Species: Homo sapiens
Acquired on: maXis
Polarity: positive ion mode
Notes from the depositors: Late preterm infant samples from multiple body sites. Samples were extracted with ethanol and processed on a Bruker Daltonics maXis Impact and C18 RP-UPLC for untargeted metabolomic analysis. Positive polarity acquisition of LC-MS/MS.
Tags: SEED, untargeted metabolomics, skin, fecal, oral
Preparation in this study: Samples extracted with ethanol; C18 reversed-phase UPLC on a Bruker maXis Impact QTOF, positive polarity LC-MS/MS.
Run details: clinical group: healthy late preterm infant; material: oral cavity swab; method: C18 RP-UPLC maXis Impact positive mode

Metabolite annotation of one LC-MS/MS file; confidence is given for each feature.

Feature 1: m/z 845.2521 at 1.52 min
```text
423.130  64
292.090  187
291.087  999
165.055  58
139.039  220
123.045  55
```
The ion is C40H45O20+. Likely class: Flavonoids. Estimated probability 0.94.
Peaks:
  423.130 C20H23O10+
  291.087 C15H15O6+
  165.055 C9H9O3+
  139.039 C7H7O3+
  123.045 C7H7O2+
Possible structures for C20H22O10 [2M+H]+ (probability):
  0.30 Oc1ccc(C2Oc3cc(OC4OCC(O)C(O)C4O)cc(O)c3CC2O)cc1O
  0.08 OCC1OC(Oc2cc(O)c3c(c2)OC(c2ccc(O)c(O)c2)C(O)C3)C(O)C1O
  0.62 something else

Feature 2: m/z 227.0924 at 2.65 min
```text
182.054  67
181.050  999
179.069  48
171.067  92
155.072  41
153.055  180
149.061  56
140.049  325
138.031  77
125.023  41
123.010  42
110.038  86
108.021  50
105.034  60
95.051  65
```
C11H15O5+; most likely C11H14O5 as [M+H]+. No structure assigned. Likely class: Organooxygen compounds. Estimated probability 0.96.
Peaks:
  181.050 C9H9O4+
  179.069 C10H11O3+
  171.067 C8H11O4+
  155.072 C8H11O3+
  153.055 C8H9O3+
  149.061 C9H9O2+
  125.023 C6H5O3+
  105.034 C7H5O+
  95.051 C6H7O+
Possible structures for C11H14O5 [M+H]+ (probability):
  0.49 COc1cc(C(=O)CCO)cc(OC)c1O
  0.04 3-hydroxy-1-(3-hydroxy-4,5-dimethoxyphenyl)propan-1-one, COc1cc(C(=O)CCO)cc(O)c1OC
  0.47 something else

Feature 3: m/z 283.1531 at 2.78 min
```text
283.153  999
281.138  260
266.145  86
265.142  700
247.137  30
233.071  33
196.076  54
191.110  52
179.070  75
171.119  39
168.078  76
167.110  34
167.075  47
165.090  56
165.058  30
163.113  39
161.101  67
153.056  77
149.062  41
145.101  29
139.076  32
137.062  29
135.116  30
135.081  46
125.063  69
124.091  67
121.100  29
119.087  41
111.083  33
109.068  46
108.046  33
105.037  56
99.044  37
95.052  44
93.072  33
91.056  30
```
Tentative composition C15H23O5+. Estimated probability 0.51.
Peaks:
  283.153 C15H23O5+ precursor
  265.142 C15H21O4+
  247.137 C15H19O3+
  179.070 C10H11O3+
  171.119 C13H15+
  165.090 C10H13O2+
  163.113 C11H15O+
  153.056 C8H9O3+
  149.062 C9H9O2+
  145.101 C11H13+
  139.076 C8H11O2+
  135.116 C10H15+
  135.081 C9H11O+
  121.100 C9H13+
  119.087 C9H11+
  111.083 C7H11O+
  99.044 C5H7O2+
  91.056 C7H7+

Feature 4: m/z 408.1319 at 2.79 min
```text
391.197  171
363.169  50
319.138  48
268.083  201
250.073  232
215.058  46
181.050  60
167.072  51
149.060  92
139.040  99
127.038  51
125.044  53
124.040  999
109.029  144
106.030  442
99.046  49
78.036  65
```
C19H22NO9+; most likely C19H21NO9 as [M+H]+. No structure assigned. Estimated probability 0.97.
Peaks:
  268.083 C12H14NO6+
  250.073 C12H12NO5+
  215.058 C9H11O6+
  181.050 C9H9O4+
  167.072 C9H11O3+
  149.060 C9H9O2+
  139.040 C7H7O3+
  127.038 C6H7O3+
  124.040 C6H6NO2+
  109.029 C6H5O2+
  106.030 C6H4NO+
  99.046 C5H7O2+
  78.036 C5H4N+

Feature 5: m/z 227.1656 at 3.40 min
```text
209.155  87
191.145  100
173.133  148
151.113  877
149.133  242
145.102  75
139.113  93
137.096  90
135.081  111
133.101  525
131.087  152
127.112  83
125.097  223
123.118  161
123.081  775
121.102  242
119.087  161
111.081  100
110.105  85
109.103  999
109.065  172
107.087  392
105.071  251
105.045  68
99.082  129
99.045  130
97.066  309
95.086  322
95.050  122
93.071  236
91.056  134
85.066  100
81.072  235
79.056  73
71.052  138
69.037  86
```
Level 3: related to the [M+H-H2O]+ ion of 3-hydroxy-4-decenoic acid, CCCCCC=CC(O)CC(=O)O, with +C3H6O (+58.0419 Da). Ion formula C13H23O3+. Treat the relationship as a lead only.
Peaks:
  209.155 C13H21O2+
  191.145 C13H19O+
  151.113 C10H15O+
  139.113 C9H15O+
  137.096 C9H13O+
  133.101 C10H13+
  131.087 C10H11+
  127.112 C8H15O+
  125.097 C8H13O+
  123.118 C9H15+
  123.081 C8H11O+
  111.081 C7H11O+
  109.103 C8H13+
  109.065 C7H9O+
  107.087 C8H11+
  105.071 C8H9+
  99.082 C6H11O+
  99.045 C5H7O2+
  97.066 C6H9O+
  95.086 C7H11+
  95.050 C6H7O+
  93.071 C7H9+
  91.056 C7H7+
  85.066 C5H9O+
  81.072 C6H9+
  79.056 C6H7+

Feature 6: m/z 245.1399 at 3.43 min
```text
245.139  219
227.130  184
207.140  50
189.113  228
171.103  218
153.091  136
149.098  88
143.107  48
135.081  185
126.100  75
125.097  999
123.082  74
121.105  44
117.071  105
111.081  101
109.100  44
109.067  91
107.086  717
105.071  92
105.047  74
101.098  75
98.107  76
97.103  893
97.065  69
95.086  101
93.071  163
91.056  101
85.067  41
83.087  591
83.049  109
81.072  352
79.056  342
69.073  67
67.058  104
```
The ion is C12H21O5+. Estimated probability 0.99.
Peaks:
  245.139 C12H21O5+ precursor
  227.130 C12H19O4+
  189.113 C9H17O4+
  171.103 C9H15O3+
  153.091 C9H13O2+
  149.098 C10H13O+
  143.107 C8H15O2+
  135.081 C9H11O+
  125.097 C8H13O+
  123.082 C8H11O+
  117.071 C9H9+
  111.081 C7H11O+
  109.100 C8H13+
  109.067 C7H9O+
  107.086 C8H11+
  105.071 C8H9+
  101.098 C6H13O+
  97.103 C7H13+
  97.065 C6H9O+
  95.086 C7H11+
  93.071 C7H9+
  91.056 C7H7+
  83.087 C6H11+
  83.049 C5H7O+
  79.056 C6H7+

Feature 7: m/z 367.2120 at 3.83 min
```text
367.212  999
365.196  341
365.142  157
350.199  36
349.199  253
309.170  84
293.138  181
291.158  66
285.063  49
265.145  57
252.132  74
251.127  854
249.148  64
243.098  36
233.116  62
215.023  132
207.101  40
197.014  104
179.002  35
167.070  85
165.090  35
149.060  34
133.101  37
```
Tentative composition C20H31O6+. Estimated probability 0.64.
Peaks:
  367.212 C20H31O6+ precursor
  349.199 C20H29O5+
  309.170 C17H25O5+
  293.138 C16H21O5+
  291.158 C17H23O4+
  265.145 C15H21O4+
  251.127 C14H19O4+
  249.148 C15H21O3+
  233.116 C14H17O3+
  207.101 C12H15O3+
  167.070 C9H11O3+
  165.090 C10H13O2+
  149.060 C9H9O2+
  133.101 C10H13+

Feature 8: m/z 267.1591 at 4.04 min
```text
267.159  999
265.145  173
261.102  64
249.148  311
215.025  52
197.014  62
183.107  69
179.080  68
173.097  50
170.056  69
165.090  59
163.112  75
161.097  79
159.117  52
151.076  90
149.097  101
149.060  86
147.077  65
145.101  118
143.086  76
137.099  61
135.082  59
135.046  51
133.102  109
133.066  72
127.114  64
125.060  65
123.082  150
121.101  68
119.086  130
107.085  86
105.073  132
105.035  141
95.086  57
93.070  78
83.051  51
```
The ion is C15H23O4+. Estimated probability 0.96.
Peaks:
  267.159 C15H23O4+ precursor
  249.148 C15H21O3+
  173.097 C12H13O+
  165.090 C10H13O2+
  163.112 C11H15O+
  161.097 C11H13O+
  159.117 C12H15+
  151.076 C9H11O2+
  149.097 C10H13O+
  149.060 C9H9O2+
  145.101 C11H13+
  143.086 C11H11+
  135.082 C9H11O+
  135.046 C8H7O2+
  133.102 C10H13+
  133.066 C9H9O+
  127.114 C8H15O+
  125.060 C7H9O2+
  123.082 C8H11O+
  121.101 C9H13+
  119.086 C9H11+
  107.085 C8H11+
  105.035 C7H5O+
  95.086 C7H11+
  93.070 C7H9+
  83.051 C5H7O+
